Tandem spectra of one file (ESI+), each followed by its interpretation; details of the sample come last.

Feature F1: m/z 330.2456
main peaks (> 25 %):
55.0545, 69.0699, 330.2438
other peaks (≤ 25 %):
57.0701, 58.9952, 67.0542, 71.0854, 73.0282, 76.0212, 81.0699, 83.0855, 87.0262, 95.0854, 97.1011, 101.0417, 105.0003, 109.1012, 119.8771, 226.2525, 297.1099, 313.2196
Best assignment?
Ion C18H36NO2S+, likely [M+H]+ of C18H35NO2S; structure open. (p = 0.94). Observed at 8.1 min.
Peaks:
  m/z 55.0545 C4H7+
  m/z 57.0701 C4H9+
  m/z 58.9952 C2H3S+
  m/z 67.0542 C5H7+
  m/z 69.0699 C5H9+
  m/z 71.0854 C5H11+
  m/z 73.0282 C3H5O2+
  m/z 76.0212 C2H6NS+
  m/z 81.0699 C6H9+
  m/z 83.0855 C6H11+
  m/z 87.0262 C4H7S+
  m/z 95.0854 C7H11+
  m/z 97.1011 C7H13+
  m/z 101.0417 C5H9S+
  m/z 105.0003 C3H5O2S+
  m/z 109.1012 C8H13+
  m/z 226.2525 C15H32N+
  m/z 313.2196 C18H33O2S+
  m/z 330.2438 precursor
Possible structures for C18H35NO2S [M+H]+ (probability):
  0.21 CCCCCCCCCCCCCCC1NC(C(=O)O)CS1 (in silico)
  0.79 not listed

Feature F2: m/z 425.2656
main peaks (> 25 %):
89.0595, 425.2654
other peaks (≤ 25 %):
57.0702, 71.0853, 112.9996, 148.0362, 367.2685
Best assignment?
The ion is C25H38NaO4+. Another ion of the same compound would help confirm this. (p = 0.98). Observed at 8.3 min.
Peaks:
  m/z 57.0702 C4H9+
  m/z 71.0853 C5H11+
  m/z 425.2654 precursor

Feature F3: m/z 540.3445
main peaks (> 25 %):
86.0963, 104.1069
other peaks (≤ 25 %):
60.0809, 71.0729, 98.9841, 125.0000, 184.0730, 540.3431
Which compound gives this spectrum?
The ion is C29H51NO6P+. (p = 0.96). Observed at 7.2 min.
Peaks:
  m/z 60.0809 C3H10N+
  m/z 86.0963 C5H12N+
  m/z 104.1069 C5H14NO+
  m/z 125.0000 C2H6O4P+
  m/z 184.0730 C5H15NO4P+
  m/z 540.3431 precursor

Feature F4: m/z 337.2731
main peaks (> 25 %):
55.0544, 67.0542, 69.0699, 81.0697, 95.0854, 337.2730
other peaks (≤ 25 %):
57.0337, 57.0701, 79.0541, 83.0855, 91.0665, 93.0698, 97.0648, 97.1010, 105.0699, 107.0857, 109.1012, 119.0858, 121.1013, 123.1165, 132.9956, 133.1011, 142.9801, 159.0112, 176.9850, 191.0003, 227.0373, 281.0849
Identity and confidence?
The ion is C21H37O3+. (p = 1.00). Observed at 8.3 min.
Peaks:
  m/z 55.0544 C4H7+
  m/z 57.0337 C3H5O+
  m/z 57.0701 C4H9+
  m/z 67.0542 C5H7+
  m/z 69.0699 C5H9+
  m/z 79.0541 C6H7+
  m/z 81.0697 C6H9+
  m/z 83.0855 C6H11+
  m/z 93.0698 C7H9+
  m/z 95.0854 C7H11+
  m/z 97.0648 C6H9O+
  m/z 97.1010 C7H13+
  m/z 105.0699 C8H9+
  m/z 107.0857 C8H11+
  m/z 109.1012 C8H13+
  m/z 119.0858 C9H11+
  m/z 121.1013 C9H13+
  m/z 123.1165 C9H15+
  m/z 133.1011 C10H13+
  m/z 337.2730 precursor

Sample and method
Organism: Mus musculus
Mass spectrometer: Q Exactive
Run details: material: jejunum; extract: 70% methanol; genotype: wild type
Dataset: BAAT knockout mouse metabolome
Tags: Mouse, bile acid, BAAT
